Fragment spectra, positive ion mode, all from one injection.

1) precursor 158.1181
56.0498|41.9% C3H6N+
69.0701|21.4% C5H9+ (loss of C3H7NO2)
70.0653|9.3% C4H8N+ (loss of C4H8O2)
86.0966|41.5% C5H12N+ (loss of C3H4O2)
102.0552|23.6% C4H8NO2+ (loss of C4H8)
102.0916|8.0% C5H12NO+ (loss of C3H4O)
112.1123|100.0% C7H14N+ (loss of CH2O2)
130.1230|6.7% C7H16NO+ (loss of CO)
158.1179|16.4% C8H16NO2+ precursor
Call: C8H16NO2+; most likely C8H15NO2 as [M+H]+. No structure assigned. Retention 6.3 min.
Ranked candidates for C8H15NO2 [M+H]+: 2-(ethenylamino)-4-methylpentanoic acid, C=CNC(CC(C)C)C(=O)O 0.13; 2-methyl-4-(2-methylpropyl)-1,3-oxazolidin-5-one, CC(C)CC1NC(C)OC1=O 0.04; something else 0.83

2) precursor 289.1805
57.0338|25.6% C3H5O+
79.0543|17.2% C6H7+
105.0702|43.5% C8H9+
133.0651|100.0% C9H9O+
135.0806|99.1% C9H11O+
151.0760|33.6% C9H11O2+
161.0961|21.3% C11H13O+
165.0914|26.7% C10H13O2+
173.0969|35.7% C12H13O+
175.1123|43.8% C12H15O+
191.1073|42.5% C12H15O2+ (loss of C6H10O)
217.1229|37.3% C14H17O2+ (loss of C4H8O)
271.1697|59.9% C18H23O2+ (loss of H2O)
289.1807|66.9% C18H25O3+ precursor
Call: The ion is C18H25O3+. Retention 6.3 min.

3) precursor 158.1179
56.0498|41.4% C3H6N+
57.0701|4.1% C4H9+
69.0700|21.3% C5H9+ (loss of C3H7NO2)
70.0652|10.8% C4H8N+ (loss of C4H8O2)
86.0965|41.6% C5H12N+ (loss of C3H4O2)
102.0551|23.4% C4H8NO2+ (loss of C4H8)
102.0914|9.4% C5H12NO+ (loss of C3H4O)
112.1122|100.0% C7H14N+ (loss of CH2O2)
130.1230|6.0% C7H16NO+ (loss of CO)
158.1179|18.6% C8H16NO2+ precursor
Call: C8H16NO2+; most likely C8H15NO2 as [M+H]+. No structure assigned. Retention 6.2 min.
Ranked candidates for C8H15NO2 [M+H]+: 2-(ethenylamino)-4-methylpentanoic acid, C=CNC(CC(C)C)C(=O)O 0.13; 2-methyl-4-(2-methylpropyl)-1,3-oxazolidin-5-one, CC(C)CC1NC(C)OC1=O 0.04; something else 0.83

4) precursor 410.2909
60.0811|10.4% C3H10N+
67.0544|24.6% C5H7+
79.0544|9.8% C6H7+
81.0700|11.3% C6H9+
85.0285|10.4% C4H5O2+
91.0544|18.5% C7H7+
93.0701|11.8% C7H9+
95.0858|9.0% C7H11+
105.0700|8.3% C8H9+
109.1013|13.8% C8H13+
119.0858|18.7% C9H11+
133.1015|12.9% C10H13+
189.1642|14.7% C14H21+
410.2903|100.0% C23H40NO5+ precursor
Call: acylcarnitine; CAR 16:3;O; C23H39NO5; [M+H]+. Retention 6.3 min.

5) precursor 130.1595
57.0702|6.5% C4H9+ (loss of C4H11N)
74.0238|8.3%
74.0966|7.2% C4H12N+ (loss of C4H8)
84.0809|8.2%
87.0041|12.5%
88.1122|62.2% C5H14N+ (loss of C3H6)
113.9640|3.0%
130.1593|100.0% C8H20N+ precursor
Call: The ion is C8H20N+. Class: Organonitrogen compounds. Retention 6.3 min.

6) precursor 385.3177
57.0701|9.1% C4H9+
60.0557|7.2%
70.0653|51.0% C4H8N+
71.0856|7.2% C5H11+
72.0809|7.8% C4H10N+
95.0854|6.1% C7H11+
112.0872|11.0% C5H10N3+
115.0866|6.0% C5H11N2O+
116.0708|20.0% C5H10NO2+
158.0926|23.0% C6H12N3O2+
175.1194|13.8% C6H15N4O2+
326.2682|6.8%
368.2901|6.0% C20H38N3O3+ (loss of NH3)
385.3167|100.0% C20H41N4O3+ precursor
Call: Putatively C14:0 N-Acyl Arginine (C20H40N4O3, [M+H]+): CCCCCCCCCCCCCC(=O)NC(CCCN=C(N)N)C(=O)O The spectrum does not place double bonds or branches. Retention 6.4 min.

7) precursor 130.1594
57.0702|6.0% C4H9+ (loss of C4H11N)
74.0238|7.2%
74.0965|7.8% C4H12N+ (loss of C4H8)
77.9988|2.2%
84.0444|2.9%
84.0808|6.0%
85.0649|2.4%
87.0042|15.0%
88.1122|52.6% C5H14N+ (loss of C3H6)
113.9638|2.3%
130.1593|100.0% C8H20N+ precursor
Call: The ion is C8H20N+. Class: Organonitrogen compounds. Retention 6.4 min.

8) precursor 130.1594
57.0702|6.9% C4H9+ (loss of C4H11N)
74.0237|7.1%
74.0965|7.4% C4H12N+ (loss of C4H8)
84.0809|8.1%
85.0650|2.2%
86.0965|3.7% C5H12N+ (loss of C3H8)
87.0042|12.9%
88.1122|54.1% C5H14N+ (loss of C3H6)
113.9638|2.4%
130.1592|100.0% C8H20N+ precursor
Call: The ion is C8H20N+. Class: Organonitrogen compounds. Retention 6.2 min.

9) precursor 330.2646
55.0546|46.0% C4H7+
69.0701|26.6% C5H9+
71.0857|26.2% C5H11+
79.0543|29.6% C6H7+
81.0700|41.4% C6H9+
83.0856|40.8% C6H11+
95.0855|31.9% C7H11+
97.1014|63.8% C7H13+
99.0806|25.8% C6H11O+
107.0853|28.0% C8H11+
125.0963|64.5% C8H13O+
189.1123|100.0% C9H17O4+
277.2168|74.0% C18H29O2+ (loss of 2 H2O + NH3)
295.2265|34.2% C18H31O3+ (loss of H2O + NH3)
Call: C18H36NO4+; most likely C18H32O4 as [M+NH4]+. No structure assigned. Class: Fatty Acyls. Retention 6.4 min.

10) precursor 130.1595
57.0702|6.3% C4H9+ (loss of C4H11N)
74.0238|6.9%
74.0965|6.8% C4H12N+ (loss of C4H8)
77.9989|3.8%
84.0808|6.7%
86.0964|2.1% C5H12N+ (loss of C3H8)
87.0042|13.5%
88.1122|51.8% C5H14N+ (loss of C3H6)
113.9638|2.7%
130.1593|100.0% C8H20N+ precursor
Call: The ion is C8H20N+. Class: Organonitrogen compounds. Retention 6.4 min.

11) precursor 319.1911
55.0546|8.8% C4H7+
67.0544|7.1% C5H7+
81.0700|7.5% C6H9+
93.0700|10.3% C7H9+
109.1014|8.3% C8H13+
137.0963|10.9% C9H13O+
149.0964|17.1% C10H13O+
165.0912|100.0% C10H13O2+
177.0910|9.6% C11H13O2+
189.0912|10.3% C12H13O2+
203.1069|29.4% C13H15O2+
283.1700|18.2% C19H23O2+ (loss of 2 H2O)
301.1807|33.9% C19H25O3+ (loss of H2O)
319.1907|15.8% C19H27O4+ precursor
Call: C19H27O4+; most likely C19H26O4 as [M+H]+. No structure assigned. Retention 6.3 min.
Ranked candidates for C19H26O4 [M+H]+: Cc1c(C)c2c(c(C)c1O)C=CC(C)(CCCC(C)C(=O)O)O2 (in silico) 0.12; something else 0.88

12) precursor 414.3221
55.0546|8.8% C4H7+
60.0811|13.4% C3H10N+
67.0544|21.9% C5H7+
69.0700|18.9% C5H9+
81.0700|33.6% C6H9+
83.0857|8.7% C6H11+
85.0285|13.8% C4H5O2+
95.0856|57.4% C7H11+
97.1013|10.2% C7H13+
109.1014|23.2% C8H13+
111.1170|7.4% C8H15+
123.1170|11.4% C9H15+
211.2058|8.0% C14H27O+
414.3210|100.0% C23H44NO5+ precursor
Call: The ion is C23H44NO5+. Retention 6.5 min.

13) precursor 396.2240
67.0544|15.8% C5H7+
71.0857|12.8% C5H11+
79.0543|22.6% C6H7+
91.0543|28.1% C7H7+
93.0700|24.5% C7H9+
95.0857|23.8% C7H11+
105.0700|36.3% C8H9+
117.0701|15.4% C9H9+
119.0162|13.8%
119.0858|15.9% C9H11+
131.0859|17.7% C10H11+
313.1830|13.0%
361.1856|27.6% C17H29O8+ (loss of H2O + NH3)
379.1970|100.0% C17H31O9+ (loss of NH3)
Call: Ion C17H34NO9+; neutral C17H30O9, RDBE 3; structure open. Retention 6.3 min.

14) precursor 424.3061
81.0700|7.0% C6H9+
93.0699|6.9% C7H9+
95.0857|5.6% C7H11+
105.0699|5.2% C8H9+
107.0855|5.0% C8H11+
119.0857|6.7% C9H11+
145.1010|5.8% C11H13+
149.0964|12.1%
157.1015|5.9% C12H13+
159.1167|5.7% C12H15+
335.2369|9.4% C24H31O+ (loss of H11NO4)
353.2477|31.2% C24H33O2+ (loss of H9NO3)
371.2579|100.0% C24H35O3+ (loss of 2 H2O + NH3)
424.3058|16.7% C24H42NO5+ precursor
Call: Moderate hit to 3-Dehydrocholic acid, CC(CCC(=O)O)C1CCC2C3C(O)CC4CC(=O)CCC4(C)C3CC(O)C12C; C24H38O5 as [M+NH4]+. The formula is firmer than the structure. Retention 6.4 min.

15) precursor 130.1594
57.0702|6.5% C4H9+ (loss of C4H11N)
74.0238|6.8%
74.0965|9.2% C4H12N+ (loss of C4H8)
77.9989|3.3%
84.0445|3.1%
84.0809|8.2%
86.0966|2.3% C5H12N+ (loss of C3H8)
87.0041|15.9%
88.1122|56.3% C5H14N+ (loss of C3H6)
113.9639|2.8%
130.1592|100.0% C8H20N+ precursor
Call: The ion is C8H20N+. Class: Organonitrogen compounds. Retention 6.5 min.

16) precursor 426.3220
81.0700|7.6% C6H9+
95.0857|7.8% C7H11+
105.0701|8.4% C8H9+
107.0858|8.4% C8H11+
119.0858|8.2% C9H11+
133.1013|7.5% C10H13+
145.1015|11.0% C11H13+
147.1172|6.5% C11H15+
159.1171|9.4% C12H15+
199.1487|6.6% C15H19+
213.1640|9.9% C16H21+
337.2527|6.5% C24H33O+ (loss of H11NO4)
355.2632|100.0% C24H35O2+ (loss of H9NO3)
373.2738|53.7% C24H37O3+ (loss of 2 H2O + NH3)
Call: Level 2: cholic acid | C24H40O5 | [M+NH4]+ | CC(CCC(=O)O)C1CCC2C3C(O)CC4CC(O)CCC4(C)C3CC(O)C12C. Compound class: Steroids and steroid derivatives. Retention 6.4 min.

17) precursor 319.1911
55.0546|8.0% C4H7+
93.0700|9.1% C7H9+
107.0857|5.8% C8H11+
109.1015|7.8% C8H13+
125.0963|6.2% C8H13O+
137.0962|11.9% C9H13O+
149.0963|15.2% C10H13O+
165.0913|100.0% C10H13O2+
177.0910|9.1% C11H13O2+
189.0913|10.6% C12H13O2+
203.1070|27.4% C13H15O2+
283.1696|20.6% C19H23O2+ (loss of 2 H2O)
301.1802|32.8% C19H25O3+ (loss of H2O)
319.1909|13.8% C19H27O4+ precursor
Call: The ion is C19H27O4+. Retention 6.4 min.

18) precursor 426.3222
81.0700|8.7% C6H9+
95.0856|10.0% C7H11+
105.0701|10.5% C8H9+
107.0856|9.0% C8H11+
119.0858|9.4% C9H11+
133.1014|6.8% C10H13+
145.1015|11.1% C11H13+
147.1171|7.1% C11H15+
159.1171|10.4% C12H15+
185.1328|6.7% C14H17+
199.1484|7.3% C15H19+
213.1639|10.2% C16H21+
355.2632|100.0% C24H35O2+ (loss of H9NO3)
373.2737|47.3% C24H37O3+ (loss of 2 H2O + NH3)
Call: C24H40O5, seen as [M+NH4]+. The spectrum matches cholic acid, CC(CCC(=O)O)C1CCC2C3C(O)CC4CC(O)CCC4(C)C3CC(O)C12C (MSI level 2). Class: Lipids and lipid-like molecules > Steroids and steroid derivatives. Retention 6.3 min.

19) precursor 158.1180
56.0498|42.3% C3H6N+
57.0702|8.7% C4H9+
69.0701|20.2% C5H9+ (loss of C3H7NO2)
70.0653|8.8% C4H8N+ (loss of C4H8O2)
86.0965|44.5% C5H12N+ (loss of C3H4O2)
102.0551|24.4% C4H8NO2+ (loss of C4H8)
102.0915|17.0% C5H12NO+ (loss of C3H4O)
112.1123|100.0% C7H14N+ (loss of CH2O2)
130.1229|6.6% C7H16NO+ (loss of CO)
158.1179|14.6% C8H16NO2+ precursor
Call: C8H16NO2+; most likely C8H15NO2 as [M+H]+. No structure assigned. Retention 6.4 min.
Ranked candidates for C8H15NO2 [M+H]+: 2-(ethenylamino)-4-methylpentanoic acid, C=CNC(CC(C)C)C(=O)O 0.13; 2-methyl-4-(2-methylpropyl)-1,3-oxazolidin-5-one, CC(C)CC1NC(C)OC1=O 0.04; something else 0.83

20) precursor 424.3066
81.0699|11.1% C6H9+
93.0701|15.8% C7H9+
95.0856|15.5% C7H11+
105.0699|15.2% C8H9+
107.0857|12.9% C8H11+
119.0856|9.5% C9H11+
145.1012|12.2% C11H13+
159.1176|10.3% C12H15+
335.2372|11.4% C24H31O+ (loss of H11NO4)
353.2473|32.9% C24H33O2+ (loss of H9NO3)
371.2579|100.0% C24H35O3+ (loss of 2 H2O + NH3)
405.2636|21.5%
406.2666|38.0%
424.3115|14.9%
Call: C24H42NO5+; most likely C24H38O5 as [M+NH4]+. No structure assigned. Class: Steroids and steroid derivatives. Retention 6.2 min.
Ranked candidates for C24H38O5 [M+NH4]+: 3-Dehydrocholic acid, CC(CCC(=O)O)C1CCC2C3C(O)CC4CC(=O)CCC4(C)C3CC(O)C12C 0.44; CC(CCC(=O)O)C1CCC2C3CCC4CC(O)CC(=O)C4(C)C3CC(O)C12C 0.07; 6beta,12alpha-Dihydroxy-3-oxo-5beta-cholan-24-oic Acid, CC(CCC(=O)O)C1CCC2C3CC(O)C4CC(=O)CCC4(C)C3CC(O)C12C 0.04; something else 0.45

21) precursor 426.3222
81.0699|8.1% C6H9+
95.0856|8.6% C7H11+
105.0700|9.4% C8H9+
107.0856|10.0% C8H11+
119.0858|8.9% C9H11+
133.1014|7.5% C10H13+
145.1014|11.2% C11H13+
147.1171|7.0% C11H15+
159.1171|8.9% C12H15+
199.1483|7.6% C15H19+
213.1641|9.9% C16H21+
337.2530|6.3% C24H33O+ (loss of H11NO4)
355.2632|100.0% C24H35O2+ (loss of H9NO3)
373.2737|49.0% C24H37O3+ (loss of 2 H2O + NH3)
Call: cholic acid, C24H40O5, [M+NH4]+, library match (level 2). SMILES C12CCC(C(C)CCC(=O)O)C1(C)C(O)CC1C2C(O)CC2CC(O)CCC21C. Compound class: Lipids and lipid-like molecules / Steroids and steroid derivatives. Retention 6.3 min.

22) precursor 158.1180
56.0498|41.6% C3H6N+
57.0702|5.4% C4H9+
69.0700|19.7% C5H9+ (loss of C3H7NO2)
70.0653|9.7% C4H8N+ (loss of C4H8O2)
86.0965|41.5% C5H12N+ (loss of C3H4O2)
102.0551|23.7% C4H8NO2+ (loss of C4H8)
102.0915|12.5% C5H12NO+ (loss of C3H4O)
112.1123|100.0% C7H14N+ (loss of CH2O2)
130.1230|7.7% C7H16NO+ (loss of CO)
158.1179|16.5% C8H16NO2+ precursor
Call: C8H16NO2+; most likely C8H15NO2 as [M+H]+. No structure assigned. Retention 6.4 min.
Ranked candidates for C8H15NO2 [M+H]+: 2-(ethenylamino)-4-methylpentanoic acid, C=CNC(CC(C)C)C(=O)O 0.13; 2-methyl-4-(2-methylpropyl)-1,3-oxazolidin-5-one, CC(C)CC1NC(C)OC1=O 0.04; something else 0.83

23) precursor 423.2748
67.0545|15.1% C5H7+
81.0700|26.7% C6H9+
93.0701|28.6% C7H9+
95.0856|32.5% C7H11+
105.0701|25.1% C8H9+
107.0855|21.1% C8H11+
119.0858|17.4% C9H11+
135.1172|14.9% C10H15+
145.1013|20.7% C11H13+
147.1171|14.1% C11H15+
341.2469|17.0% C23H33O2+ (loss of CH6O4)
351.2321|13.8% C24H31O2+ (loss of H8O4)
405.2637|100.0% C24H37O5+ (loss of H2O)
423.2755|13.1% C24H39O6+ precursor
Call: Tentative composition C24H39O6+. Retention 6.3 min.

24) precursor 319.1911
55.0546|10.7% C4H7+
67.0544|8.3% C5H7+
81.0701|10.2% C6H9+
93.0700|12.2% C7H9+
121.1011|8.4% C9H13+
137.0962|10.2% C9H13O+
149.0964|17.1% C10H13O+
165.0912|100.0% C10H13O2+
177.0909|9.2% C11H13O2+
189.0913|8.4% C12H13O2+
203.1071|27.1% C13H15O2+
283.1693|21.1% C19H23O2+ (loss of 2 H2O)
301.1808|34.2% C19H25O3+ (loss of H2O)
319.1914|18.6% C19H27O4+ precursor
Call: The ion is C19H27O4+. Retention 6.5 min.

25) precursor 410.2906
60.0811|13.4% C3H10N+
67.0544|25.9% C5H7+
81.0700|13.3% C6H9+
91.0543|21.8% C7H7+
93.0700|17.3% C7H9+
95.0857|21.6% C7H11+
109.1014|16.5% C8H13+
119.0858|21.6% C9H11+
133.1014|18.2% C10H13+
189.1638|16.1% C14H21+
210.0585|13.5%
220.0793|23.6%
392.1891|15.0%
410.2898|100.0% C23H40NO5+ precursor
Call: [M+H]+ of CAR 16:3;O, C23H39NO5 (rule-based lipid annotation). The places of the oxygens and of any double bond are not determined. Retention 6.4 min.

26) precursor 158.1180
56.0498|45.7% C3H6N+
69.0700|21.4% C5H9+ (loss of C3H7NO2)
70.0653|8.5% C4H8N+ (loss of C4H8O2)
86.0965|43.2% C5H12N+ (loss of C3H4O2)
102.0551|23.1% C4H8NO2+ (loss of C4H8)
102.0914|5.1% C5H12NO+ (loss of C3H4O)
112.1122|100.0% C7H14N+ (loss of CH2O2)
130.1229|6.2% C7H16NO+ (loss of CO)
158.1178|16.0% C8H16NO2+ precursor
Call: C8H16NO2+; most likely C8H15NO2 as [M+H]+. No structure assigned. Retention 6.5 min.
Ranked candidates for C8H15NO2 [M+H]+: 2-(ethenylamino)-4-methylpentanoic acid, C=CNC(CC(C)C)C(=O)O 0.13; 2-methyl-4-(2-methylpropyl)-1,3-oxazolidin-5-one, CC(C)CC1NC(C)OC1=O 0.04; something else 0.83

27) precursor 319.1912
55.0546|8.7% C4H7+
81.0699|9.4% C6H9+
93.0700|11.8% C7H9+
107.0856|8.7% C8H11+
109.1013|9.4% C8H13+
137.0962|12.4% C9H13O+
149.0963|16.5% C10H13O+
165.0912|100.0% C10H13O2+
177.0912|10.2% C11H13O2+
189.0912|9.4% C12H13O2+
203.1069|29.3% C13H15O2+
283.1693|21.2% C19H23O2+ (loss of 2 H2O)
301.1806|32.0% C19H25O3+ (loss of H2O)
319.1902|15.2% C19H27O4+ precursor
Call: C19H27O4+; most likely C19H26O4 as [M+H]+. No structure assigned. Retention 6.3 min.
Ranked candidates for C19H26O4 [M+H]+: Cc1c(C)c2c(c(C)c1O)C=CC(C)(CCCC(C)C(=O)O)O2 (in silico) 0.12; something else 0.88

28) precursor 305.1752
69.0701|6.8% C5H9+
81.0699|6.4% C6H9+
93.0701|5.5% C7H9+
95.0856|6.5% C7H11+
121.1012|5.2% C9H13+
149.0600|100.0% C9H9O2+
149.0964|43.3% C10H13O+
151.0753|9.0% C9H11O2+
180.1020|9.8%
189.0916|11.8% C12H13O2+
191.1068|6.2% C12H15O2+
205.0862|4.3% C12H13O3+
287.1642|18.2% C18H23O3+ (loss of H2O)
Call: The ion is C18H25O4+. Retention 6.6 min.

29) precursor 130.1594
57.0702|6.3% C4H9+ (loss of C4H11N)
74.0237|8.6%
74.0965|7.3% C4H12N+ (loss of C4H8)
77.9989|4.1%
84.0444|2.6%
84.0810|6.6%
87.0042|25.3%
88.1122|53.3% C5H14N+ (loss of C3H6)
96.0097|2.9%
113.9640|3.4%
130.1593|100.0% C8H20N+ precursor
Call: The ion is C8H20N+. Class: Organonitrogen compounds. Retention 6.6 min.

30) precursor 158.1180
56.0498|46.0% C3H6N+
69.0700|19.8% C5H9+ (loss of C3H7NO2)
70.0652|10.6% C4H8N+ (loss of C4H8O2)
86.0965|42.7% C5H12N+ (loss of C3H4O2)
102.0551|23.5% C4H8NO2+ (loss of C4H8)
112.1122|100.0% C7H14N+ (loss of CH2O2)
130.1229|7.5% C7H16NO+ (loss of CO)
158.1176|17.2% C8H16NO2+ precursor
Call: C8H16NO2+; most likely C8H15NO2 as [M+H]+. No structure assigned. Class: Carboxylic acids and derivatives. Retention 6.5 min.
Ranked candidates for C8H15NO2 [M+H]+: 2-(ethenylamino)-4-methylpentanoic acid, C=CNC(CC(C)C)C(=O)O 0.13; 2-methyl-4-(2-methylpropyl)-1,3-oxazolidin-5-one, CC(C)CC1NC(C)OC1=O 0.04; something else 0.83

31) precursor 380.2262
67.0544|10.3% C5H7+
69.0700|23.5% C5H9+
75.0264|63.9% C3H7S+
81.0698|10.8% C6H9+
92.0529|18.8% C3H10NS+
93.0701|11.0% C7H9+
95.0857|16.9% C7H11+
105.0701|11.5% C8H9+
111.1169|9.9% C8H15+
123.0808|10.8% C8H11O+
151.0756|100.0% C9H11O2+
191.1069|34.0% C12H15O2+
230.1577|54.5% C12H24NOS+
271.1693|9.4% C18H23O2+
Call: C21H34NO3S+; most likely C21H33NO3S as [M+H]+. No structure assigned. Class: Benzopyrans. Retention 6.5 min.
Ranked candidates for C21H33NO3S [M+H]+: CSCCNC(=O)C(C)CCCC1(C)CCc2cc(O)c(C)c(C)c2O1 (in silico) 0.21; something else 0.79

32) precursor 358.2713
57.0702|46.5% C4H9+
67.0543|12.0% C5H7+
70.0653|77.0% C4H8N+
71.0856|20.8% C5H11+
84.0809|34.6%
85.0285|15.7%
85.1013|14.1% C6H13+
95.0856|19.8% C7H11+
109.1012|11.1% C8H13+
113.0710|55.3% C5H9N2O+
114.0552|11.9% C5H8NO2+
115.0868|19.6% C5H11N2O+
159.0766|100.0% C6H11N2O3+
341.2430|46.8%
Call: [M+H]+ of C18H35N3O4. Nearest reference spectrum Citrulline-C12:0, CCCCCCCCCCCC(=O)NC(CCCNC(N)=O)C(=O)O; the fit is partial, so an isomer is as likely. The spectrum does not place double bonds or branches. Retention 6.5 min.

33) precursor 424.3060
81.0700|8.8% C6H9+
93.0702|7.6% C7H9+
95.0856|8.7% C7H11+
105.0700|6.7% C8H9+
107.0860|7.1% C8H11+
119.0857|9.0% C9H11+
133.1014|6.2% C10H13+
145.1016|6.5% C11H13+
159.1170|8.9% C12H15+
335.2385|10.3% C24H31O+ (loss of H11NO4)
353.2474|33.1% C24H33O2+ (loss of H9NO3)
371.2583|100.0% C24H35O3+ (loss of 2 H2O + NH3)
406.2669|10.6%
424.3077|12.6% C24H42NO5+ precursor
Call: C24H38O5, [M+NH4]+: 3-Dehydrocholic acid or an isomer (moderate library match). C12CCC(C(C)CCC(=O)O)C1(C)C(O)CC1C2C(O)CC2CC(=O)CCC21C. Retention 6.3 min.

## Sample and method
Species: Mus musculus
Instrument: Q Exactive
Study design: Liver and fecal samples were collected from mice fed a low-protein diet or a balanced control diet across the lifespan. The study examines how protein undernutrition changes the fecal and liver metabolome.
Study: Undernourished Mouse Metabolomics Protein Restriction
